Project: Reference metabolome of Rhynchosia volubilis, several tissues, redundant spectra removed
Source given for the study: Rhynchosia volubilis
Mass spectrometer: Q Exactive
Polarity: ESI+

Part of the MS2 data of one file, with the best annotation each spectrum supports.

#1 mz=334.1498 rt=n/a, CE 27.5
69.0343 5 C4H5O+
81.0341 3
85.0291 28 C4H5O2+
86.0970 5
91.0549 12 C7H7+
97.0292 8 C5H5O2+
119.0494 8 C8H7O+
127.0396 6 C6H7O3+
130.0652 3
137.0599 100 C8H9O2+
145.0499 7 C6H9O4+
155.0703 8 C8H11O3+
175.0865 4
221.0929 7
Interpretation: C14H24NO8+; most likely C14H20O8 as [M+NH4]+. No structure assigned. Class: Organooxygen compounds.
Structure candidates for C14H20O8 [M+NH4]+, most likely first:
- 0.20 2-Hydroxy-4-(2-hydroxyethyl)phenyl-beta-D-glucopyranoside, OCCc1ccc(OC2OC(CO)C(O)C(O)C2O)c(O)c1
- 0.09 Cimidahurinine, OCCc1ccc(O)c(OC2OC(CO)C(O)C(O)C2O)c1
- 0.71 other

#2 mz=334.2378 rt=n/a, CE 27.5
55.0552 10 C4H7+
67.0551 14 C5H7+
69.0707 11 C5H9+
70.0660 35 C4H8N+
88.0764 19 C4H10NO+
95.0498 19 C6H7O+
95.0862 10 C7H11+
138.0552 13 C7H8NO2+
154.0864 29 C8H12NO2+
223.1695 12 C14H23O2+
242.2482 17
311.0816 32
317.2110 24 C20H29O3+
334.2376 100 C20H32NO3+ precursor
Interpretation: Composition C20H32NO3+; not identified further.

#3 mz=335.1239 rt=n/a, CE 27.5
69.0708 100 C5H9+
97.0655 16 C6H9O+
122.0602 9 C7H8NO+
150.0552 69 C8H8NO2+
166.0501 29 C8H8NO3+
200.1079 8 C13H14NO+
202.1226 8 C13H16NO+
218.1180 27 C13H16NO2+
228.1024 17 C14H14NO2+
246.1132 21 C14H16NO3+
287.1024 8 C15H15N2O4+
299.1032 7 C16H15N2O4+
317.1135 26 C16H17N2O5+
335.1240 20 C16H19N2O6+ precursor
Interpretation: Composition C16H19N2O6+; not identified further.

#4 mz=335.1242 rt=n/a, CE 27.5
55.0187 6 C3H3O+
57.0708 9 C4H9+
70.0665 4
85.0290 4 C4H5O2+
201.1025 5 C12H13N2O+
229.0979 7 C13H13N2O2+
243.1126 7 C14H15N2O2+
257.0923 18 C14H13N2O3+
271.1078 20 C15H15N2O3+
287.1035 8 C15H15N2O4+
289.1187 13 C15H17N2O4+
299.1031 22 C16H15N2O4+
317.1136 100 C16H17N2O5+
335.1244 17 C16H19N2O6+ precursor
Interpretation: C16H19N2O6+; most likely C16H18N2O6 as [M+H]+. No structure assigned.

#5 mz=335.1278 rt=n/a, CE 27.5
91.0548 18 C7H7+
107.0496 4 C7H7O+
115.0545 5 C9H7+
116.0624 5
119.0858 7 C9H11+
128.0623 8
131.0857 13 C10H11+
141.0699 6 C11H9+
144.0571 6
159.0806 12 C11H11O+
187.0754 20 C12H11O2+
215.0702 10 C13H11O3+
233.0808 100 C13H13O4+
335.1277 17 C21H19O4+ precursor
Interpretation: Composition C21H19O4+; not identified further.

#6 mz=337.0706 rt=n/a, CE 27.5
95.0497 3
107.0496 3
119.0494 4 C8H7O+
121.0287 7 C7H5O2+
135.0442 4 C8H7O2+
145.0285 6 C9H5O2+
163.0391 19 C9H7O3+
181.0497 6
191.0340 9 C10H7O4+
279.0654 4 C17H11O4+
281.0808 32 C17H13O4+
308.0679 3
309.0756 83 C18H13O5+
337.0705 100 C19H13O6+ precursor
Interpretation: C19H13O6+; most likely C19H12O6 as [M+H]+. No structure assigned.

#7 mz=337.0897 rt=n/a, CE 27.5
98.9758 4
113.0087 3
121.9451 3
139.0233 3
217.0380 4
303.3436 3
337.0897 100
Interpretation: Unassigned.

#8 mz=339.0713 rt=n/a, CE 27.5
119.0495 12 C8H7O+
139.0392 33 C7H7O3+
147.0442 35 C9H7O2+
163.0390 14 C9H7O3+
177.0548 41 C10H9O3+
203.0341 100 C11H7O4+
205.0498 28 C11H9O4+
233.0447 23 C12H9O5+
247.0606 24 C13H11O5+
251.0548 14 C12H11O6+
275.0554 14 C14H11O6+
295.0450 17 C13H11O8+
321.0607 81 C15H13O8+
339.0715 34 C15H15O9+ precursor
Interpretation: C15H15O9+; most likely C15H14O9 as [M+H]+. No structure assigned.

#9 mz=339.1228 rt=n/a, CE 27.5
68.9979 2
79.0550 2 C6H7+
81.0706 9 C6H9+
109.0653 10 C7H9O+
145.0651 2 C10H9O+
149.0235 5 C8H5O3+
165.0185 3 C8H5O4+
167.0341 4 C8H7O4+
177.0185 13 C9H5O4+
177.0547 7 C10H9O3+
201.0543 3 C12H9O3+
219.0653 100 C12H11O4+
237.0761 5
339.1227 29 C20H19O5+ precursor
Interpretation: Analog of Isobavachromene (CC1(C)C=Cc2c(ccc(C(=O)C=Cc3ccc(O)cc3)c2O)O1); mass difference +15.9949, +O. That gives C20H18O5 ([M+H]+). Likely change: an extra oxygen (hydroxylated or oxidized form). The link is tentative.

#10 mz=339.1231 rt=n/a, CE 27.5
68.9979 3
81.0706 9 C6H9+
109.0652 9 C7H9O+
123.0807 2
149.0235 5 C8H5O3+
165.0184 3 C8H5O4+
167.0342 3 C8H7O4+
177.0186 13 C9H5O4+
177.0546 7 C10H9O3+
191.0704 3 C11H11O3+
201.0549 3 C12H9O3+
219.0654 100 C12H11O4+
237.0760 7
339.1229 9 C20H19O5+ precursor
Interpretation: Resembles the [M+H]+ spectrum of Isobavachromene (CC1(C)C=Cc2c(ccc(C(=O)C=Cc3ccc(O)cc3)c2O)O1, m/z 323.1278); the precursor differs by +O. Likely C20H18O5, observed as [M+H]+. Likely change: an extra oxygen (hydroxylated or oxidized form). The scaffold is a hypothesis.

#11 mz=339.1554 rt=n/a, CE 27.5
91.0548 10 C7H7+
110.0605 9 C6H8NO+
119.0496 17 C8H7O+
122.0604 18 C7H8NO+
124.0760 19 C7H10NO+
134.0602 17 C8H8NO+
136.0758 86 C8H10NO+
147.0442 63 C9H7O2+
152.0708 92 C8H10NO2+
164.0708 100 C9H10NO2+
170.0816 13 C8H12NO3+
182.0814 27 C9H12NO3+
303.1340 53 C16H19N2O4+
321.1446 12 C16H21N2O5+
Interpretation: Composition C16H23N2O6+; not identified further.

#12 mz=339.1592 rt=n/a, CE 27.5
108.0210 3
131.0492 2
151.0391 100 C8H7O3+
159.0442 3
283.0967 8 C17H15O4+
339.1593 41 C21H23O4+ precursor
Interpretation: C21H23O4+; most likely C21H22O4 as [M+H]+. No structure assigned. Class: Linear 1,3-diarylpropanoids.
Structure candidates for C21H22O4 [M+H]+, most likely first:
- 0.18 COc1cc(O)ccc1C(=O)C=Cc1ccc(O)c(CC=C(C)C)c1 (in silico)
- 0.82 other

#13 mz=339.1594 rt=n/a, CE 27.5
65.0395 3 C5H5+
93.0340 2 C6H5O+
121.0286 3 C7H5O2+
131.0131 4
135.0807 3 C9H11O+
149.0236 100 C8H5O3+
167.0342 53 C8H7O4+
205.0860 5 C12H13O3+
283.0968 43 C17H15O4+
339.1594 18 C21H23O4+ precursor
Interpretation: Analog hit: Glabrol | CC(C)=CCc1cc(C2CC(=O)c3ccc(O)c(CC=C(C)C)c3O2)ccc1O | [M+H]+ | delta -54.0470 | -C4H6. Ion C21H23O4+, neutral C21H22O4. The link is tentative.

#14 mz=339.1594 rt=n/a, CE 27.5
65.0395 3 C5H5+
93.0338 3 C6H5O+
121.0287 4 C7H5O2+
131.0128 6
135.0803 3 C9H11O+
149.0235 85 C8H5O3+
167.0341 100 C8H7O4+
205.0860 7 C12H13O3+
283.0968 54 C17H15O4+
339.1594 20 C21H23O4+ precursor
Interpretation: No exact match. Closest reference: Glabrol, CC(C)=CCc1cc(C2CC(=O)c3ccc(O)c(CC=C(C)C)c3O2)ccc1O ([M+H]+ 393.2060), shifted by -54.0470 (-C4H6). Formula C21H22O4, [M+H]+. The scaffold is a hypothesis.

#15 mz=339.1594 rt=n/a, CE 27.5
69.0708 19 C5H9+
95.0498 10 C6H7O+
131.0495 16 C9H7O+
151.0392 100 C8H7O3+
159.0443 17 C10H7O2+
177.0553 8 C10H9O3+
215.1071 8 C14H15O2+
223.0756 16 C15H11O2+
241.0865 12 C15H13O3+
251.0707 20 C16H11O3+
265.0862 23 C17H13O3+
271.0965 9 C16H15O4+
283.0967 59 C17H15O4+
339.1595 78 C21H23O4+ precursor
Interpretation: Composition C21H23O4+; not identified further.

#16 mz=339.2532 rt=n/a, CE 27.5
55.0551 54 C4H7+
67.0551 16 C5H7+
69.0707 29 C5H9+
81.0706 40 C6H9+
93.0705 19 C7H9+
95.0861 40 C7H11+
97.1018 100 C7H13+
107.0860 18 C8H11+
109.1017 20 C8H13+
125.0964 18 C8H13O+
143.1069 40 C8H15O2+
145.0286 21
177.0548 46
321.2422 43 C20H33O3+
Interpretation: Composition C20H35O4+; not identified further.

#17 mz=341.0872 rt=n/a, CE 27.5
85.0291 2 C4H5O2+
123.0444 10 C7H7O2+
133.0287 10 C8H5O2+
151.0391 4 C8H7O3+
179.0340 100 C9H7O4+
Interpretation: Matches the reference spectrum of Esculin. Formula C15H16O9, ion [M+H]+, structure O=c1ccc2cc(OC3OC(CO)C(O)C(O)C3O)c(O)cc2o1. The spectrum does not separate it from Cichoriin (O=c1ccc2cc(O)c(OC3OC(CO)C(O)C(O)C3O)cc2o1). Class: Phenylpropanoids and polyketides / Coumarins and derivatives.

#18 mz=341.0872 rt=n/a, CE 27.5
85.0290 2 C4H5O2+
123.0443 10 C7H7O2+
133.0286 9 C8H5O2+
151.0391 4 C8H7O3+
179.0341 100 C9H7O4+
Interpretation: Level 2: Esculin | C15H16O9 | [M+H]+ | O=c1ccc2cc(OC3OC(CO)C(O)C(O)C3O)c(O)cc2o1 Could also be Cichoriin (O=c1ccc2cc(O)c(OC3OC(CO)C(O)C(O)C3O)cc2o1).

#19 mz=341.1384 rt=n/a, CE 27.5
69.0707 11
131.0493 7 C9H7O+
133.0650 5 C9H9O+
153.0183 100 C7H5O4+
159.0442 10 C10H7O2+
171.0289 5 C7H7O5+
173.0599 10 C11H9O2+
179.0340 5
197.0599 5 C13H9O2+
215.1065 7 C14H15O2+
221.0598 6
267.0652 36 C16H11O4+
285.0758 15 C16H13O5+
341.1384 35 C20H21O5+ precursor
Interpretation: C20H20O5, [M+H]+: 5,7-dihydroxy-2-[4-hydroxy-3-(3-methylbut-2-enyl)phenyl]-2,3-dihydrochromen-4-one or an isomer (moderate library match). CC(C)=CCc1cc(C2CC(=O)c3c(O)cc(O)cc3O2)ccc1O

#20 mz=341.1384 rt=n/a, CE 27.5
137.0233 2
141.0184 5
165.0184 100 C8H5O4+
183.0290 26 C8H7O5+
191.0340 2 C10H7O4+
285.0759 68 C16H13O5+ from *Cc1c(O)cc(O)c2c1OC(c1ccc(O)cc1)CC2=O
341.1382 8 C20H21O5+ precursor
Interpretation: [M+H]+ of 8-Prenylnaringenin (C20H20O5); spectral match. c1(O)cc(O)c2c(c1CC=C(C)C)OC(c1ccc(O)cc1)CC2=O

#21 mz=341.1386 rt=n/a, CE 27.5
69.0707 11
131.0495 7 C9H7O+
133.0651 5 C9H9O+
153.0184 100 C7H5O4+
159.0441 9 C10H7O2+
173.0600 10 C11H9O2+
179.0342 4 C9H7O4+
197.0599 5 C13H9O2+
215.0704 5 C13H11O3+
215.1060 5
221.0599 8 C15H9O2+
267.0654 45 C16H11O4+
285.0759 17 C16H13O5+
341.1385 22 C20H21O5+ precursor
Interpretation: Formula C20H20O5, ion [M+H]+. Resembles 5,7-dihydroxy-2-[4-hydroxy-3-(3-methylbut-2-enyl)phenyl]-2,3-dihydrochromen-4-one (CC(C)=CCc1cc(C2CC(=O)c3c(O)cc(O)cc3O2)ccc1O) but not peak for peak; possibly an isomer.

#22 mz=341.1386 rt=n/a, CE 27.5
91.0549 13 C7H7+
119.0496 22 C8H7O+
129.0703 9 C10H9+
147.0443 51 C9H7O2+
147.0808 12 C10H11O+
149.0234 14 C8H5O3+
161.0236 13 C9H5O3+
167.0343 15 C8H7O4+
175.0757 11 C11H11O2+
203.0705 100 C12H11O3+
221.0812 23 C12H13O4+
269.0808 9
323.1280 56
341.1385 28 C20H21O5+ precursor
Interpretation: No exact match. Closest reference: Isobavachromene, CC1(C)C=Cc2c(ccc(C(=O)C=Cc3ccc(O)cc3)c2O)O1 ([M+H]+ 323.1278), shifted by +18.0106 (+H2O). Ion formula C20H21O5+. The link is tentative.

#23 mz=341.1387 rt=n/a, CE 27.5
55.0188 3
107.0497 4 C7H7O+ hydroxybenzyl
121.0653 2 C8H9O+
123.0081 2
137.0237 2
141.0184 4
147.0444 3 C9H7O2+
165.0185 100 C8H5O4+
179.0343 2 C9H7O4+
183.0291 25 C8H7O5+
191.0336 3 C10H7O4+
221.0813 2 C12H13O4+
285.0762 36 C16H13O5+ from *Cc1c(O)cc(O)c2c1OC(c1ccc(O)cc1)CC2=O
341.1388 22 C20H21O5+ precursor
Interpretation: Neutral formula C20H20O5 ([M+H]+); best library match 8-Prenylnaringenin, SMILES CC(C)=CCc1c(O)cc(O)c2c1OC(c1ccc(O)cc1)CC2=O.

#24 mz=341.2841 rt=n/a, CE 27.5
81.0706 93 C6H9+
93.0705 71 C7H9+
95.0862 80 C7H11+
105.0703 45 C8H9+
107.0861 63 C8H11+
109.1016 52 C8H13+
119.0859 100 C9H11+
121.1015 53 C9H13+
159.1172 57 C12H15+
163.1484 35 C12H19+
173.1326 38 C13H17+
283.2422 54 C21H31+
323.2733 55 C24H35+
341.2859 77 C24H37O+ precursor
Interpretation: Composition C24H37O+; not identified further.

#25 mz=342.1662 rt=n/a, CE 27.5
69.0708 4
86.0971 5 C5H12N+
99.0559 7 C4H7N2O+
111.0557 25 C5H7N2O+
122.0968 5 C8H12N+
125.0713 13 C6H9N2O+
126.0554 5 C6H8NO2+
139.0503 43 C6H7N2O2+
150.0914 8 C9H12NO+
153.0658 4 C7H9N2O2+
167.1182 18 C9H15N2O+
195.1130 100 C10H15N2O2+
223.1075 5 C11H15N2O3+
324.1561 24 C15H22N3O5+
Interpretation: C15H24N3O6+; most likely C15H23N3O6 as [M+H]+. No structure assigned. Class: Carboxylic acids and derivatives.

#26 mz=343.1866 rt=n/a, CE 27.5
67.0551 25 C5H7+
70.0296 65 C3H4NO+
74.0245 26 C2H4NO2+
81.0706 62 C6H9+
87.0560 85 C3H7N2O+
88.0400 72 C3H6NO2+
95.0861 27 C7H11+
105.0704 28 C8H9+
119.0860 23 C9H11+
133.0610 100 C4H9N2O3+
147.1170 54 C11H15+
165.1278 37 C11H17O+
279.1703 30 C15H23N2O3+
280.1544 52 C15H22NO4+
Interpretation: C16H27N2O6+; most likely C16H26N2O6 as [M+H]+. No structure assigned. Class: Carboxylic acids and derivatives.

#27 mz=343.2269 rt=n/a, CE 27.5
81.0707 34 C6H9+
91.0548 46 C7H7+
93.0705 88 C7H9+
95.0497 71 C6H7O+
95.0861 89 C7H11+
105.0704 91 C8H9+
107.0860 67 C8H11+
117.0703 36 C9H9+
135.0806 38 C9H11O+
145.1013 100 C11H13+
151.0755 52 C9H11O2+
163.1118 71 C11H15O+
221.1535 37
343.2270 93 C22H31O3+ precursor
Interpretation: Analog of Tibolone (C#CC1(O)CCC2C3C(C)CC4=C(CCC(=O)C4)C3CCC21C); mass difference +30.0106, +CH2O. That gives C22H30O3 ([M+H]+). Treat the relationship as a lead only.

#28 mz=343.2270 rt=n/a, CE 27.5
67.0552 34 C5H7+
79.0549 35 C6H7+
91.0549 42 C7H7+
93.0705 83 C7H9+
95.0498 58 C6H7O+
95.0861 100 C7H11+
105.0704 88 C8H9+
107.0861 69 C8H11+
117.0704 36 C9H9+
119.0861 35 C9H11+
145.1012 87 C11H13+
151.0756 45 C9H11O2+
163.1120 65 C11H15O+
343.2264 84 C22H31O3+ precursor
Interpretation: Formula only (level 4): C22H30O3, [M+H]+.

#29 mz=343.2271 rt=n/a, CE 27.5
79.0549 32 C6H7+
81.0706 31 C6H9+
91.0549 36 C7H7+
93.0705 79 C7H9+
95.0498 61 C6H7O+
95.0862 95 C7H11+
105.0704 95 C8H9+
107.0860 57 C8H11+
123.0810 38 C8H11O+
145.1014 100 C11H13+
151.0756 53 C9H11O2+
163.1120 68 C11H15O+
221.1541 38
343.2268 98 C22H31O3+ precursor
Interpretation: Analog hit: Tibolone | C#CC1(O)CCC2C3C(C)CC4=C(CCC(=O)C4)C3CCC21C | [M+H]+ | delta +30.0106 | +CH2O. Formula C22H30O3, [M+H]+. The scaffold is a hypothesis.

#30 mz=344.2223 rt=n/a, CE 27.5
67.0551 9 C5H7+
79.0550 3
81.0706 7 C6H9+
88.0764 9 C4H10NO+
91.0549 5 C7H7+
93.0705 3
95.0862 9 C7H11+
103.0548 6 C8H7+
120.0812 100 C8H10N+
146.0603 3
166.0866 38 C9H12NO2+
283.2634 3
298.2166 6 C20H28NO+
344.2230 3 C21H30NO3+ precursor
Interpretation: C21H30NO3+; most likely C21H29NO3 as [M+H]+. No structure assigned. Class: Carboxylic acids and derivatives.

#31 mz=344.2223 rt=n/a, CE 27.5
79.0550 7 C6H7+
91.0549 5 C7H7+
93.0704 5 C7H9+
103.0547 12 C8H7+
107.0497 6 C7H7O+
108.0814 15 C7H10N+
122.0967 10 C8H12N+
131.0493 6 C9H7O+
136.1122 6 C9H14N+
150.1280 26 C10H16N+
151.1359 6
180.1021 5 C10H14NO2+
300.1961 100 C19H26NO2+
344.2225 60 C21H30NO3+ precursor
Interpretation: Composition C21H30NO3+; not identified further.

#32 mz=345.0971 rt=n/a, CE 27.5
81.0705 3 C6H9+
137.0599 5 C8H9O2+
149.0235 11 C8H5O3+
167.0341 22 C8H7O4+
217.0501 2 C12H9O4+
219.0651 5 C12H11O4+
245.0448 8 C13H9O5+
259.0606 3 C14H11O5+
287.0553 8 C15H11O6+
299.0549 4 C16H11O6+
313.0710 3 C17H13O6+
315.0500 50 C16H11O7+
330.0735 11 C17H14O7+•
345.0970 100 C18H17O7+ precursor
Interpretation: C18H17O7+; most likely C18H16O7 as [M+H]+. No structure assigned.

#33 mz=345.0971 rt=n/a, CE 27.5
67.0551 7 C5H7+
69.0707 4 C5H9+
79.0550 4
81.0706 9 C6H9+
91.0548 4
94.0419 4
95.0862 5 C7H11+
122.0366 13 C7H6O2+•
137.0599 100 C8H9O2+
153.0548 43 C8H9O3+
161.0599 8 C10H9O2+
285.0760 5 C16H13O5+
289.1072 49 C16H17O5+
317.1018 35 C17H17O6+
Interpretation: C18H17O7+; most likely C18H16O7 as [M+H]+. No structure assigned.
